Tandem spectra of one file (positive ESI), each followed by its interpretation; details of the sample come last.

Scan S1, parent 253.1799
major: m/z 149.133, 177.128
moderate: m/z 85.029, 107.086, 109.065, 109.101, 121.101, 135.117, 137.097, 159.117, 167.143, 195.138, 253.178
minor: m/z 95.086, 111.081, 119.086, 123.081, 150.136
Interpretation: Ion C15H25O3+, likely [M+H]+ of C15H24O3; structure open. It comes off at 4.4 min.
Annotated peaks: 85.029 = C4H5O2+; 95.086 = C7H11+; 107.086 = C8H11+; 109.065 = C7H9O+; 109.101 = C8H13+; 111.081 = C7H11O+; 119.086 = C9H11+; 121.101 = C9H13+; 123.081 = C8H11O+; 135.117 = C10H15+; 137.097 = C9H13O+; 149.133 = C11H17+; 159.117 = C12H15+ (loss of C3H10O3); 167.143 = C11H19O+ (loss of C4H6O2); 177.128 = C12H17O+ (loss of C3H8O2); 195.138 = C12H19O2+ (loss of C3H6O); 253.178 = C15H25O3+ precursor

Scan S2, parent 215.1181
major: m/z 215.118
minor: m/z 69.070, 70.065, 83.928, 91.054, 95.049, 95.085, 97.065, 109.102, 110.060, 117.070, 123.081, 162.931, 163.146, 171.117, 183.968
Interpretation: Ion formula C13H15N2O+; adduct and structure open. It comes off at 4.3 min.
Annotated peaks: 69.070 = C5H9+; 70.065 = C4H8N+; 91.054 = C7H7+; 95.049 = C6H7O+; 95.085 = C7H11+; 97.065 = C6H9O+; 110.060 = C6H8NO+; 117.070 = C9H9+ (loss of C4H6N2O); 123.081 = C8H11O+ (loss of C5H4N2); 215.118 = C13H15N2O+ precursor

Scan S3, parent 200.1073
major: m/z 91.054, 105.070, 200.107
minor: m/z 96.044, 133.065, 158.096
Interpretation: Ion formula C13H14NO+; adduct and structure open. It comes off at 4.1 min.
Annotated peaks: 91.054 = C7H7+; 96.044 = C5H6NO+; 105.070 = C8H9+ (loss of C5H5NO); 133.065 = C9H9O+ (loss of C4H5N); 158.096 = C11H12N+ (loss of C2H2O); 200.107 = C13H14NO+ precursor

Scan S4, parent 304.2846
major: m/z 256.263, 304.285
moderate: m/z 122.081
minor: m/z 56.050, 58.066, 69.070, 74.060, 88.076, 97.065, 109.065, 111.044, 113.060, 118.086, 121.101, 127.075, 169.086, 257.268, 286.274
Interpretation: Ion formula probably C17H38NO3+. It comes off at 4.8 min.
Annotated peaks: 56.050 = C3H6N+; 58.066 = C3H8N+; 69.070 = C5H9+; 74.060 = C3H8NO+; 88.076 = C4H10NO+; 97.065 = C6H9O+; 109.065 = C7H9O+; 113.060 = C6H9O2+; 118.086 = C5H12NO2+; 121.101 = C9H13+; 122.081 = C4H12NO3+; 127.075 = C7H11O2+; 256.263 = C16H34NO+ (loss of CH4O2); 286.274 = C17H36NO2+ (loss of H2O); 304.285 = C17H38NO3+ precursor

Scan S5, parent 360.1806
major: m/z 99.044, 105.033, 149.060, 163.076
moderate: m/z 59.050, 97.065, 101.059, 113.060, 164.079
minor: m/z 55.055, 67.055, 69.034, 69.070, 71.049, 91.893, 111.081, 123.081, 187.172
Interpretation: Ion formula C20H26NO5+; adduct and structure open. It comes off at 5.3 min.
Annotated peaks: 55.055 = C4H7+; 59.050 = C3H7O+; 67.055 = C5H7+; 69.034 = C4H5O+; 69.070 = C5H9+; 71.049 = C4H7O+; 97.065 = C6H9O+; 99.044 = C5H7O2+; 101.059 = C5H9O2+; 105.033 = C7H5O+; 111.081 = C7H11O+; 113.060 = C6H9O2+; 123.081 = C8H11O+; 149.060 = C9H9O2+; 163.076 = C10H11O2+

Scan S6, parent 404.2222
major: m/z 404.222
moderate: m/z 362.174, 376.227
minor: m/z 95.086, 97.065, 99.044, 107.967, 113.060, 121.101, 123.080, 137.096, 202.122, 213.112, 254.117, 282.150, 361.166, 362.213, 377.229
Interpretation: Ion formula C26H30NO3+; adduct and structure open. It comes off at 6.4 min.
Annotated peaks: 95.086 = C7H11+; 97.065 = C6H9O+; 99.044 = C5H7O2+; 113.060 = C6H9O2+; 121.101 = C9H13+; 123.080 = C8H11O+; 137.096 = C9H13O+; 202.122 = C13H16NO+; 254.117 = C16H16NO2+; 282.150 = C18H20NO2+; 362.213 = C24H28NO2+ (loss of C2H2O); 376.227 = C25H30NO2+ (loss of CO); 404.222 = C26H30NO3+ precursor

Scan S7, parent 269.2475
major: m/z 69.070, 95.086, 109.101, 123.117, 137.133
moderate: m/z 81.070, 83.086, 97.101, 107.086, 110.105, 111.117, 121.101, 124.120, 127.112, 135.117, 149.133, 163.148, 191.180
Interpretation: Ion C17H33O2+, likely [M+H]+ of C17H32O2; structure open. It comes off at 6.1 min.
Possible structures for C17H32O2 [M+H]+ (probability): 0.16 CC(O)CC1C(C)(O)CCC2C(C)(C)CCCC21C; 0.84 none of these
Annotated peaks: 69.070 = C5H9+; 81.070 = C6H9+; 83.086 = C6H11+; 95.086 = C7H11+; 97.101 = C7H13+; 107.086 = C8H11+; 109.101 = C8H13+; 111.117 = C8H15+; 121.101 = C9H13+; 123.117 = C9H15+; 127.112 = C8H15O+; 135.117 = C10H15+; 137.133 = C10H17+; 191.180 = C14H23+ (loss of C3H10O2)

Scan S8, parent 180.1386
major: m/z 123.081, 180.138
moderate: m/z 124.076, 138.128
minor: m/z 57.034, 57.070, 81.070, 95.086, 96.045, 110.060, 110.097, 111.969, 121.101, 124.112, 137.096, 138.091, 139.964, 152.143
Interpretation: Ion formula C11H18NO+; adduct and structure open. It comes off at 4.3 min.
Annotated peaks: 57.034 = C3H5O+; 57.070 = C4H9+; 81.070 = C6H9+ (loss of C5H9NO); 95.086 = C7H11+ (loss of C4H7NO); 96.045 = C5H6NO+ (loss of C6H12); 110.060 = C6H8NO+ (loss of C5H10); 110.097 = C7H12N+ (loss of C4H6O); 121.101 = C9H13+ (loss of C2H5NO); 123.081 = C8H11O+ (loss of C3H7N); 124.076 = C7H10NO+ (loss of C4H8); 124.112 = C8H14N+ (loss of C3H4O); 137.096 = C9H13O+ (loss of C2H5N); 138.091 = C8H12NO+ (loss of C3H6); 138.128 = C9H16N+ (loss of C2H2O); 152.143 = C10H18N+ (loss of CO); 180.138 = C11H18NO+ precursor

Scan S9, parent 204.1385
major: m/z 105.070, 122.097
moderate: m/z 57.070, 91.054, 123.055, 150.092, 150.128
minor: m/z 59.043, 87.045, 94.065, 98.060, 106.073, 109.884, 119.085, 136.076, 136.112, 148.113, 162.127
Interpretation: Ion formula C13H18NO+; adduct and structure open. It comes off at 4.1 min.
Annotated peaks: 57.070 = C4H9+; 91.054 = C7H7+; 94.065 = C6H8N+; 98.060 = C5H8NO+; 105.070 = C8H9+ (loss of C5H9NO); 119.085 = C9H11+ (loss of C4H7NO); 122.097 = C8H12N+ (loss of C5H6O); 136.076 = C8H10NO+ (loss of C5H8); 136.112 = C9H14N+ (loss of C4H4O); 148.113 = C10H14N+ (loss of C3H4O); 150.092 = C9H12NO+ (loss of C4H6); 150.128 = C10H16N+ (loss of C3H2O); 162.127 = C11H16N+ (loss of C2H2O)

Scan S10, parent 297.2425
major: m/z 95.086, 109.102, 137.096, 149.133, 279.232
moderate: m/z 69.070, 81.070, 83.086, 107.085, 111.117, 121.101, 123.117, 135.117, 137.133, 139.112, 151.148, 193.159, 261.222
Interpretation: Ion formula C18H33O3+; adduct and structure open. It comes off at 5.7 min.
Annotated peaks: 69.070 = C5H9+; 81.070 = C6H9+; 83.086 = C6H11+; 95.086 = C7H11+; 107.085 = C8H11+; 109.102 = C8H13+; 111.117 = C8H15+; 121.101 = C9H13+; 123.117 = C9H15+; 135.117 = C10H15+; 137.096 = C9H13O+; 137.133 = C10H17+; 139.112 = C9H15O+; 149.133 = C11H17+; 151.148 = C11H19+; 193.159 = C13H21O+; 261.222 = C18H29O+ (loss of 2 H2O); 279.232 = C18H31O2+ (loss of H2O)

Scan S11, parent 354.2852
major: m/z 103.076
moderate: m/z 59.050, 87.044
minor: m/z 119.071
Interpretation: Ion C17H40NO6+, likely [M+NH4]+ of C17H36O6; structure open. Class: Organooxygen compounds. It comes off at 5.3 min.
Possible structures for C17H36O6 [M+NH4]+ (probability): 0.42 CCCCOCCOCCOCOCCOCCOCCCC; 0.58 none of these
Annotated peaks: 59.050 = C3H7O+; 87.044 = C4H7O2+; 103.076 = C5H11O2+; 119.071 = C5H11O3+

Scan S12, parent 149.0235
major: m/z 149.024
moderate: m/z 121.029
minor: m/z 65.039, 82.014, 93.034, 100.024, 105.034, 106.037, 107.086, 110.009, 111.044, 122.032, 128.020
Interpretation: Ion formula C8H5O3+; adduct and structure open. Possibly formed in the source. It comes off at 4.6 min.
Annotated peaks: 65.039 = C5H5+ (loss of C3O3); 93.034 = C6H5O+ (loss of C2O2); 105.034 = C7H5O+ (loss of CO2); 121.029 = C7H5O2+ (loss of CO); 149.024 = C8H5O3+ precursor

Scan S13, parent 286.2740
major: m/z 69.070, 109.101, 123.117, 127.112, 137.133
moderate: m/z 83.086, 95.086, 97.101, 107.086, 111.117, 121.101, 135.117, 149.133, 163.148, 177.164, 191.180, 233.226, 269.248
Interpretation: Ion formula C17H36NO2+; adduct and structure open. It comes off at 6.1 min.
Annotated peaks: 69.070 = C5H9+; 83.086 = C6H11+; 95.086 = C7H11+; 97.101 = C7H13+; 107.086 = C8H11+; 109.101 = C8H13+; 111.117 = C8H15+; 121.101 = C9H13+; 123.117 = C9H15+; 127.112 = C8H15O+; 135.117 = C10H15+; 137.133 = C10H17+; 149.133 = C11H17+; 191.180 = C14H23+ (loss of C3H13NO2); 233.226 = C17H29+ (loss of 2 H2O + NH3); 269.248 = C17H33O2+ (loss of NH3)

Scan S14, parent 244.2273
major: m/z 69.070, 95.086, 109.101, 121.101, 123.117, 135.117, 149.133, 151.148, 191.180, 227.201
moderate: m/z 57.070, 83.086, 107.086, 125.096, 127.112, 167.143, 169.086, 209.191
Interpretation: Ion formula C14H30NO2+; adduct and structure open. It comes off at 5.2 min.
Annotated peaks: 57.070 = C4H9+; 69.070 = C5H9+; 83.086 = C6H11+; 95.086 = C7H11+; 107.086 = C8H11+; 109.101 = C8H13+; 121.101 = C9H13+; 123.117 = C9H15+; 125.096 = C8H13O+; 127.112 = C8H15O+; 149.133 = C11H17+ (loss of C3H13NO2); 151.148 = C11H19+ (loss of C3H11NO2); 167.143 = C11H19O+ (loss of C3H11NO); 191.180 = C14H23+ (loss of 2 H2O + NH3); 209.191 = C14H25O+ (loss of H2O + NH3); 227.201 = C14H27O2+ (loss of NH3)

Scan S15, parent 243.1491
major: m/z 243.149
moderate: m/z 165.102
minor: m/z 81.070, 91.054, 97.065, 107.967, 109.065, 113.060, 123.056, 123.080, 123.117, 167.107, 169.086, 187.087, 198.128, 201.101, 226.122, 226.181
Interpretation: Ion C15H19N2O+, likely [M+H]+ of C15H18N2O; structure open. It comes off at 4.2 min.
Annotated peaks: 81.070 = C6H9+; 91.054 = C7H7+; 97.065 = C6H9O+; 109.065 = C7H9O+; 123.056 = C6H7N2O+; 123.080 = C8H11O+; 123.117 = C9H15+; 165.102 = C9H13N2O+ (loss of C6H6); 187.087 = C11H11N2O+ (loss of C4H8); 198.128 = C14H16N+ (loss of CH3NO); 243.149 = C15H19N2O+ precursor

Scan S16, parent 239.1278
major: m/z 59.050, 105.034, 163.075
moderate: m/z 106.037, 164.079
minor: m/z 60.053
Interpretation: Ion C13H19O4+, likely [M+H]+ of C13H18O4; structure open. It comes off at 4.0 min.
Possible structures for C13H18O4 [M+H]+ (probability): 0.05 1-(1-hydroxypropan-2-yloxy)propan-2-yl benzoate, CC(CO)OCC(C)OC(=O)c1ccccc1; 0.04 3-(3-hydroxypropoxy)propyl benzoate, O=C(OCCCOCCCO)c1ccccc1; 0.03 1-(2-hydroxypropoxy)propan-2-yl benzoate, CC(O)COCC(C)OC(=O)c1ccccc1; 0.88 none of these
Annotated peaks: 59.050 = C3H7O+; 105.034 = C7H5O+; 163.075 = C10H11O2+ (loss of C3H8O2)

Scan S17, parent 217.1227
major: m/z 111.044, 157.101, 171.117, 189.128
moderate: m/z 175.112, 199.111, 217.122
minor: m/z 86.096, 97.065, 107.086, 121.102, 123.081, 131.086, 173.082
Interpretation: Ion formula C14H17O2+; adduct and structure open. It comes off at 4.6 min.
Annotated peaks: 97.065 = C6H9O+; 107.086 = C8H11+; 111.044 = C6H7O2+; 121.102 = C9H13+ (loss of C5H4O2); 123.081 = C8H11O+ (loss of C6H6O); 131.086 = C10H11+ (loss of C4H6O2); 157.101 = C12H13+ (loss of C2H4O2); 171.117 = C13H15+ (loss of CH2O2); 175.112 = C12H15O+ (loss of C2H2O); 189.128 = C13H17O+ (loss of CO); 217.122 = C14H17O2+ precursor

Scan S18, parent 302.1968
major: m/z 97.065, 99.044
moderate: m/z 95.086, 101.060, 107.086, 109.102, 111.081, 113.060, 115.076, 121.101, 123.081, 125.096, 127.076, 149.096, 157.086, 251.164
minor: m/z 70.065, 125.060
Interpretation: Ion C15H28NO5+, likely [M+NH4]+ of C15H24O5; structure open. It comes off at 4.4 min.
Annotated peaks: 95.086 = C7H11+; 97.065 = C6H9O+; 99.044 = C5H7O2+; 101.060 = C5H9O2+; 107.086 = C8H11+; 109.102 = C8H13+; 111.081 = C7H11O+; 113.060 = C6H9O2+; 115.076 = C6H11O2+; 121.101 = C9H13+; 123.081 = C8H11O+; 125.060 = C7H9O2+; 125.096 = C8H13O+; 127.076 = C7H11O2+; 149.096 = C10H13O+; 157.086 = C8H13O3+

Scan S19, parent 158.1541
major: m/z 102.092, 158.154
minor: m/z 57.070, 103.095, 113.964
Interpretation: Ion C9H20NO+, likely [M+H]+ of C9H19NO; structure open. It comes off at 4.3 min.
Annotated peaks: 57.070 = C4H9+; 102.092 = C5H12NO+ (loss of C4H8); 158.154 = C9H20NO+ precursor

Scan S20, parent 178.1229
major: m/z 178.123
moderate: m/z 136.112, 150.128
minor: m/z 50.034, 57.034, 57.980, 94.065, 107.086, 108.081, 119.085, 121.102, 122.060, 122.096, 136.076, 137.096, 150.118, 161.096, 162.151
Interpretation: Ion C11H16NO+, likely [M+H]+ of C11H15NO; structure open. It comes off at 4.3 min.
Annotated peaks: 57.034 = C3H5O+; 94.065 = C6H8N+ (loss of C5H8O); 107.086 = C8H11+ (loss of C3H5NO); 108.081 = C7H10N+ (loss of C4H6O); 119.085 = C9H11+ (loss of C2H5NO); 121.102 = C9H13+ (loss of C2H3NO); 122.060 = C7H8NO+ (loss of C4H8); 122.096 = C8H12N+ (loss of C3H4O); 136.076 = C8H10NO+ (loss of C3H6); 136.112 = C9H14N+ (loss of C2H2O); 137.096 = C9H13O+ (loss of C2H3N); 150.128 = C10H16N+ (loss of CO); 161.096 = C11H13O+ (loss of NH3); 178.123 = C11H16NO+ precursor

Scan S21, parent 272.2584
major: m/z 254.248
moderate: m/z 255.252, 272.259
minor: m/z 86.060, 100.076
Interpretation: Ion C16H34NO2+, likely [M+H]+ of C16H33NO2; structure open. It comes off at 4.6 min.
Possible structures for C16H33NO2 [M+H]+ (probability): 0.11 CCCCCCCCCCCCN1CCOC(O)C1 (in silico); 0.89 none of these
Annotated peaks: 86.060 = C4H8NO+; 100.076 = C5H10NO+; 254.248 = C16H32NO+ (loss of H2O); 272.259 = C16H34NO2+ precursor

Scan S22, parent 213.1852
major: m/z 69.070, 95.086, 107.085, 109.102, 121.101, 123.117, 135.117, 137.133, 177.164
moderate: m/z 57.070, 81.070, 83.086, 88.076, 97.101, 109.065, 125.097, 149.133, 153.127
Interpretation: Ion C13H25O2+, likely [M+H]+ of C13H24O2; structure open. It comes off at 4.7 min.
Annotated peaks: 57.070 = C4H9+; 69.070 = C5H9+; 81.070 = C6H9+; 83.086 = C6H11+; 95.086 = C7H11+; 97.101 = C7H13+; 107.085 = C8H11+; 109.065 = C7H9O+; 109.102 = C8H13+; 123.117 = C9H15+ (loss of C4H10O2); 125.097 = C8H13O+ (loss of C5H12O); 135.117 = C10H15+ (loss of C3H10O2); 137.133 = C10H17+ (loss of C3H8O2); 149.133 = C11H17+ (loss of C2H8O2); 153.127 = C10H17O+ (loss of C3H8O); 177.164 = C13H21+ (loss of 2 H2O)

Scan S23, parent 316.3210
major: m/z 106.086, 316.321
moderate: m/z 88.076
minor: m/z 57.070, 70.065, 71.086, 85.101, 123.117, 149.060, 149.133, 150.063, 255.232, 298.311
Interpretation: Ion formula C19H42NO2+; adduct and structure open. It comes off at 5.2 min.
Annotated peaks: 57.070 = C4H9+; 71.086 = C5H11+; 85.101 = C6H13+; 123.117 = C9H15+; 149.133 = C11H17+; 298.311 = C19H40NO+ (loss of H2O); 316.321 = C19H42NO2+ precursor

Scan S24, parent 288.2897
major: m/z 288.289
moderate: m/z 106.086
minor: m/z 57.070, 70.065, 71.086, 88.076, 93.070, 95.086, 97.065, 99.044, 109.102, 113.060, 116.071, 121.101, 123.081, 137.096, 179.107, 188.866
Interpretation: Ion formula C17H38NO2+; adduct and structure open. It comes off at 4.6 min.
Annotated peaks: 57.070 = C4H9+; 71.086 = C5H11+; 93.070 = C7H9+; 95.086 = C7H11+; 97.065 = C6H9O+; 109.102 = C8H13+; 121.101 = C9H13+; 288.289 = C17H38NO2+ precursor

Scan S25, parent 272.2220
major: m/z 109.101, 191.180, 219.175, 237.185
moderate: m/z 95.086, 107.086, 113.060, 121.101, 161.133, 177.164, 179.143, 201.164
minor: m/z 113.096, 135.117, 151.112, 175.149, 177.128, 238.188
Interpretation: Ion C15H30NO3+, likely [M+NH4]+ of C15H26O3; structure open. It comes off at 4.8 min.
Annotated peaks: 95.086 = C7H11+; 107.086 = C8H11+; 109.101 = C8H13+; 113.060 = C6H9O2+; 113.096 = C7H13O+; 121.101 = C9H13+; 135.117 = C10H15+; 161.133 = C12H17+; 175.149 = C13H19+ (loss of C2H11NO3); 177.128 = C12H17O+ (loss of C3H13NO2); 177.164 = C13H21+ (loss of C2H9NO3); 179.143 = C12H19O+ (loss of C3H11NO2); 191.180 = C14H23+ (loss of CH7NO3); 201.164 = C15H21+ (loss of H9NO3); 219.175 = C15H23O+ (loss of 2 H2O + NH3); 237.185 = C15H25O2+ (loss of H2O + NH3)

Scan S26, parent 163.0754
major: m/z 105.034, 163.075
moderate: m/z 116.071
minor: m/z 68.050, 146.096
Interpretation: Ion C10H11O2+, likely [M+H]+ of C10H10O2; structure open. It comes off at 4.2 min.
Possible structures for C10H10O2 [M+H]+ (probability): 0.27 Allyl benzoate, C=CCOC(=O)c1ccccc1; 0.13 Benzoylacetone, CC(=O)CC(=O)c1ccccc1; 0.11 1-(7-methoxycyclohepta-1,3,4,6-tetraen-1-yl)ethanone, COC1=CC=C=CC=C1C(C)=O; 0.49 none of these
Annotated peaks: 105.034 = C7H5O+ (loss of C3H6O); 163.075 = C10H11O2+ precursor

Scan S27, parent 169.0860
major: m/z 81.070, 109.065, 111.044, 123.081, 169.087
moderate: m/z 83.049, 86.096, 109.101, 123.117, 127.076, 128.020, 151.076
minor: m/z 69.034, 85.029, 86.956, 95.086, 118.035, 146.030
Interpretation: The ion is best explained as C9H13O3+. It comes off at 4.2 min.
Annotated peaks: 69.034 = C4H5O+; 81.070 = C6H9+ (loss of C3H4O3); 83.049 = C5H7O+ (loss of C4H6O2); 85.029 = C4H5O2+ (loss of C5H8O); 95.086 = C7H11+ (loss of C2H2O3); 109.065 = C7H9O+ (loss of C2H4O2); 111.044 = C6H7O2+ (loss of C3H6O); 123.081 = C8H11O+ (loss of CH2O2); 127.076 = C7H11O2+ (loss of C2H2O); 151.076 = C9H11O2+ (loss of H2O); 169.087 = C9H13O3+ precursor

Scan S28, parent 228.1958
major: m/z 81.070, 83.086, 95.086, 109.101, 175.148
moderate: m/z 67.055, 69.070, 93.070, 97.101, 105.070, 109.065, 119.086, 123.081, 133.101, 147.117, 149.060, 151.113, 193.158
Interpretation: Ion formula C13H26NO2+; adduct and structure open. It comes off at 4.3 min.
Annotated peaks: 67.055 = C5H7+; 69.070 = C5H9+; 81.070 = C6H9+; 83.086 = C6H11+; 93.070 = C7H9+; 95.086 = C7H11+; 97.101 = C7H13+; 105.070 = C8H9+; 109.065 = C7H9O+; 109.101 = C8H13+; 119.086 = C9H11+; 123.081 = C8H11O+; 133.101 = C10H13+ (loss of C3H13NO2); 147.117 = C11H15+ (loss of C2H11NO2); 175.148 = C13H19+ (loss of 2 H2O + NH3)

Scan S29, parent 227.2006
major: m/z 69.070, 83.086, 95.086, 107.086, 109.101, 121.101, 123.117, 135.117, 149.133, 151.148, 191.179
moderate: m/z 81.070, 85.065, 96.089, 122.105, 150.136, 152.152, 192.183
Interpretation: Ion C14H27O2+, likely [M+H]+ of C14H26O2; structure open. It comes off at 5.1 min.
Annotated peaks: 69.070 = C5H9+; 81.070 = C6H9+; 83.086 = C6H11+; 85.065 = C5H9O+; 95.086 = C7H11+; 107.086 = C8H11+; 109.101 = C8H13+; 121.101 = C9H13+; 123.117 = C9H15+; 149.133 = C11H17+ (loss of C3H10O2); 151.148 = C11H19+ (loss of C3H8O2); 191.179 = C14H23+ (loss of 2 H2O)

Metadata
Source: Homo sapiens
Instrument: Q Exactive
Method: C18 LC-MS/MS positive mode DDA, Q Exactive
Material: tooth crown (enamel and dentin)
Treatment: hydrogen peroxide bleaching
Study: phase 3 300 human teeth samples
